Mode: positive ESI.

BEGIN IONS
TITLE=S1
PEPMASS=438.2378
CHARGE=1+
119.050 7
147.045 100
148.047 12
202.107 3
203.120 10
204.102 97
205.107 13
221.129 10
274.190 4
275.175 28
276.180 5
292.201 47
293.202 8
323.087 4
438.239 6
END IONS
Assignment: Characteristic ions: 147.045 coumaroyl acylium. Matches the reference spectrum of Dicoumaroyl Spermidine. Formula C25H31N3O4, ion [M+H]+, structure Oc1ccc(C=CC(=O)NCCCNCCCCNC(=O)C=Cc2ccc(O)cc2)cc1. Compound class: Benzenoids / Benzene and substituted derivatives. Retention time: 185 s.

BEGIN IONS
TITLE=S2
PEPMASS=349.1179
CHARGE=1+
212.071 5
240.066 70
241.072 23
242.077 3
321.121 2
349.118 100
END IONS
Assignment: Fragments: 240.066 C14H10NO3+, 212.071 C13H10NO2+. Ion C20H17N2O4+, likely [M+H]+ of C20H16N2O4; structure open. (p = 0.95). Retention time: 192 s.

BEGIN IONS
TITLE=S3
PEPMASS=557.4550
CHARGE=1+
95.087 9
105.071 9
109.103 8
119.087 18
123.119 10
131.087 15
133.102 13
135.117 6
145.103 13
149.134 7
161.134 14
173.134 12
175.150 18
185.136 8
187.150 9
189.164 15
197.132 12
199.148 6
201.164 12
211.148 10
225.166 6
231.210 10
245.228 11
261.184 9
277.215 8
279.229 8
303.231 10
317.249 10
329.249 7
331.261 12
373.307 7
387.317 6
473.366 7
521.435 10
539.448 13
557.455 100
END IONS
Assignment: Assigned ions: 175.150 C13H19+, 119.087 C9H11+. Composition C36H61O4+; not identified further. (p = 0.97). Retention time: 365 s.

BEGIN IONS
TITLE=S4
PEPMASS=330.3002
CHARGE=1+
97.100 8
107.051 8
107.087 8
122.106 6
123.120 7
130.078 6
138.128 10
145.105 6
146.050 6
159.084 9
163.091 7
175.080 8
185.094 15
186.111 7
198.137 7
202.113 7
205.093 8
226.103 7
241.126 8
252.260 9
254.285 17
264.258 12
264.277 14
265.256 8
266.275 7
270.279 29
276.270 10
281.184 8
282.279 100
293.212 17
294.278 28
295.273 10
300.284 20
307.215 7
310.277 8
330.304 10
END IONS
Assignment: Composition C19H40NO3+; not identified further. (p = 0.95). Retention time: 351 s.

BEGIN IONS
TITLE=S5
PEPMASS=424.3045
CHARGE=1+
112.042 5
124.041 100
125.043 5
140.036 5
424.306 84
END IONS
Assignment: Composition C24H42NO5+; not identified further. (p = 0.91). Retention time: 353 s.

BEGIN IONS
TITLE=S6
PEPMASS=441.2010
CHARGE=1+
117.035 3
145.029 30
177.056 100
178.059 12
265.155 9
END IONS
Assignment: The precursor loses C10H8O3 (a feruloyl unit) to 265.155. Characteristic ions: 177.056 feruloyl acylium. Level 3: C24H28N2O6 | [M+H]+ | Diferuloyl putrescine or isomer | COc1cc(C=CC(=O)NCCCCNC(=O)C=Cc2ccc(O)c(OC)c2)ccc1O. (Phenols). Retention time: 223 s.

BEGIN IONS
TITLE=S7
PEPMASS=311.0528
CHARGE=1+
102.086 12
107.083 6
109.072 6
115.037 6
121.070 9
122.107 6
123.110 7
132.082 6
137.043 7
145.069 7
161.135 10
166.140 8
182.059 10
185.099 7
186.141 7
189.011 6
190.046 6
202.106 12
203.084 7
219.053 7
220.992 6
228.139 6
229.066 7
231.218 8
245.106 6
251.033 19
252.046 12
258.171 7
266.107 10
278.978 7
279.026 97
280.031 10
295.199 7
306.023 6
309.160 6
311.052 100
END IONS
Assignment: Composition C15H12NaO6+; not identified further. Another ion of the same compound would help confirm this. (p = 0.94). Retention time: 252 s.

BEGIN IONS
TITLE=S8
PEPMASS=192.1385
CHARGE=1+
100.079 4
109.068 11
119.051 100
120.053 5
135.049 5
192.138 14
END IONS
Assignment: Composition C12H18NO+; not identified further. Likely class: Benzene and substituted derivatives. (p = 1.00). Retention time: 266 s.

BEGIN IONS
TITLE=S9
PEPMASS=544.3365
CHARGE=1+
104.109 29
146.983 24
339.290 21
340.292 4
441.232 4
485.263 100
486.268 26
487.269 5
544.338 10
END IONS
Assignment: Fragment formulas: 485.263 C23H43NaO7P+, 146.983 C2H5NaO4P+. Composition C26H52NNaO7P+; not identified further. Likely class: Glycerophospholipids. (p = 1.00). Retention time: 370 s.

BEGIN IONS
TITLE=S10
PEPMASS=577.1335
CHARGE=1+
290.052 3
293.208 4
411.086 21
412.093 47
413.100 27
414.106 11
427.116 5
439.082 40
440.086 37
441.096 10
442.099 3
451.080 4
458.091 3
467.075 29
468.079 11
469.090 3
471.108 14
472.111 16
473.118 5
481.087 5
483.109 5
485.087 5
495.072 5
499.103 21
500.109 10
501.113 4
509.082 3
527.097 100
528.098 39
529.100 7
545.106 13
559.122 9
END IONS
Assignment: Main product ions: 527.097 C29H19O10+, 439.082 C26H15O7+. Ion C30H25O12+, likely [M+H]+ of C30H24O12; structure open. (p = 0.95). Retention time: 366 s.
Ranked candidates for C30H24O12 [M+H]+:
  Remisporine B, COC(=O)C1(O)OC2(C(=O)OC)c3c(oc4cc(C)cc(O)c4c3=O)C3c4c(oc5cc(C)cc(O)c5c4=O)CC1C32, p=0.47
  COC1=C(C2C(=O)c3c(O)cc4c(c3C(=O)C2OC)C(=O)OC(C)C4)C(=O)c2c(O)cc3c(c2C1=O)C(=O)OC(C)C3, p=0.03
  something else, p=0.50

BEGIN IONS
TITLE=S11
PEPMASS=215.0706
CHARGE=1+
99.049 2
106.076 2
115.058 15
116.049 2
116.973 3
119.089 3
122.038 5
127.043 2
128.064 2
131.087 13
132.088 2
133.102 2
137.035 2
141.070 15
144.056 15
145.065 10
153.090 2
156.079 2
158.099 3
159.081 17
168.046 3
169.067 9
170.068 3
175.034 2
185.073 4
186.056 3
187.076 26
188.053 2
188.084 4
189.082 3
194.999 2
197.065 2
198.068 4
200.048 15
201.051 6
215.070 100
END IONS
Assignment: Fragment formulas: 187.076 C12H11O2+, 159.081 C11H11O+, 145.065 C10H9O+, 141.070 C11H9+, 131.087 C10H11+. Composition C13H11O3+; not identified further. (p = 1.00). Retention time: 244 s.
Ranked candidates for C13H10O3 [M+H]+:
  4,5'-Dimethylangelicin, Cc1cc2c(ccc3c(C)cc(=O)oc32)o1, p=0.07
  4,4'-Dimethylangelicin, Cc1cc(=O)oc2c1ccc1occ(C)c12, p=0.04
  1,7-dimethylpyrano[3,4-b][1]benzofuran-3-one, Cc1ccc2c(c1)oc1c(C)oc(=O)cc12, p=0.04
  10-methyl-8H-pyrano[3,2-g]chromen-2-one, Cc1c2c(cc3ccc(=O)oc13)C=CCO2, p=0.03
  something else, p=0.82

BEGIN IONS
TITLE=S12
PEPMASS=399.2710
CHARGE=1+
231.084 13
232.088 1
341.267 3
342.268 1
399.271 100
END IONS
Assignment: Main product ions: 341.267 C18H38NaO4+, 231.084 C8H16NaO6+. Ion C20H40NaO6+, likely [M+Na]+ of C20H40O6; structure open. Likely class: Carboxylic acids and derivatives. (p = 0.92). Retention time: 386 s.
Ranked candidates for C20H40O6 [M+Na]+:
  2-[2-[2-(2-dodecoxyethoxy)ethoxy]ethoxy]acetic acid, CCCCCCCCCCCCOCCOCCOCCOCC(=O)O, p=0.12
  something else, p=0.88

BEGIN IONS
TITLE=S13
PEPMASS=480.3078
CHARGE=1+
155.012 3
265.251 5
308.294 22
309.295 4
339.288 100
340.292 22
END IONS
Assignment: Fragments: 339.288 C21H39O3+, 308.294 C20H38NO+. Fragments are those of a lysophosphatidylethanolamine. Mass fits LPE 18:1, C23H46NO7P, as [M+H]+. Retention time: 367 s.

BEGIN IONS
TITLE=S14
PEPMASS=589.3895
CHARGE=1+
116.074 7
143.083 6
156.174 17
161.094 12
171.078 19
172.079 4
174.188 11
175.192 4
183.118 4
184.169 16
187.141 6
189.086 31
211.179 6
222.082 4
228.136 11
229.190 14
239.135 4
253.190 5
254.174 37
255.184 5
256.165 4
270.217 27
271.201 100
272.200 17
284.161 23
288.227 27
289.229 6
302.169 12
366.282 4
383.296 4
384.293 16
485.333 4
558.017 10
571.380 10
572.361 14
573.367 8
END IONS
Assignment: Assigned ions: 571.380 C27H51N6O7+, 302.169 C8H24N5O7+, 284.161 C13H22N3O4+, 239.135 C7H19N4O5+, 171.078 C7H11N2O3+, 143.083 C6H11N2O2+. Ion C27H53N6O8+, likely [M+H]+ of C27H52N6O8; structure open. Likely class: Carboxylic acids and derivatives. (p = 0.92). Retention time: 249 s.

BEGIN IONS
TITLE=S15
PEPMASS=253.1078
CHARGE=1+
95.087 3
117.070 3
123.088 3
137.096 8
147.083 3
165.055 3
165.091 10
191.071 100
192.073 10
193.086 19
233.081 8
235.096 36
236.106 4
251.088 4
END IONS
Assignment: Peaks explained: 235.096 C13H15O4+, 193.086 C11H13O3+, 191.071 C11H11O3+. Ion C13H17O5+, likely [M+H]+ of C13H16O5; structure open. (p = 0.91). Retention time: 228 s.

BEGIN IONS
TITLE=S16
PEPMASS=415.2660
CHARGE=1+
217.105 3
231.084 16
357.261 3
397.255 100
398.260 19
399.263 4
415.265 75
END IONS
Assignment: Fragments: 397.255 C20H38NaO6+, 231.084 C8H16NaO6+. Ion C20H40NaO7+, likely [M+Na]+ of C20H40O7; structure open. (p = 0.99). Retention time: 292 s.

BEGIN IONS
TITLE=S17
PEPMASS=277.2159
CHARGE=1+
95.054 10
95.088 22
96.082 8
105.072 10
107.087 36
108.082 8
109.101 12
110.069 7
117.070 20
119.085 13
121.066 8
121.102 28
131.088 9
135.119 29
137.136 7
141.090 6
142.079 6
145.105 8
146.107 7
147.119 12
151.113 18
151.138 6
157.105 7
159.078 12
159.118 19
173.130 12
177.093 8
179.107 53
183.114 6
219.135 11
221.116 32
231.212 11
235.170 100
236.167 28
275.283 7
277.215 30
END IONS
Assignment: Main product ions: 235.170 C15H23O2+, 179.107 C11H15O2+, 159.118 C12H15+, 121.102 C9H13+, 119.085 C9H11+, 117.070 C9H9+. Composition C18H29O2+; not identified further. (p = 0.99). Retention time: 373 s.
Ranked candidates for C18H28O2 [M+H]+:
  Bolandiol, CC12CCC3C4CCC(O)C=C4CCC3C1CCC2O, p=0.07
  19-Nor-5-androstenediol, CC12CCC3C4CCC(O)CC4=CCC3C1CCC2O, p=0.06
  something else, p=0.87

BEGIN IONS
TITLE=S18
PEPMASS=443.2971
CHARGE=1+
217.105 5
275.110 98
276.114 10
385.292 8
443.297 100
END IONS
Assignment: Fragment formulas: 385.292 C20H42NaO5+, 275.110 C10H20NaO7+, 217.105 C8H18NaO5+. Ion C22H44NaO7+, likely [M+Na]+ of C22H44O7; structure open. (p = 0.99). Retention time: 386 s.
Ranked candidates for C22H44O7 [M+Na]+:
  3,6,9,12,15-Pentaoxaheptacosanoicacid, CCCCCCCCCCCCOCCOCCOCCOCCOCC(=O)O, p=0.30
  CCCCCCCCCCCCOC(=O)COCCOCCOCCOCCO (in silico), p=0.06
  something else, p=0.64

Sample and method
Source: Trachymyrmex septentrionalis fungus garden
Mass spectrometer: maXis
Run details: extract: dichloromethane:methanol 2:1; method: C18 reversed phase, ESI positive, maXis Q-TOF; material: ant trash material
Title: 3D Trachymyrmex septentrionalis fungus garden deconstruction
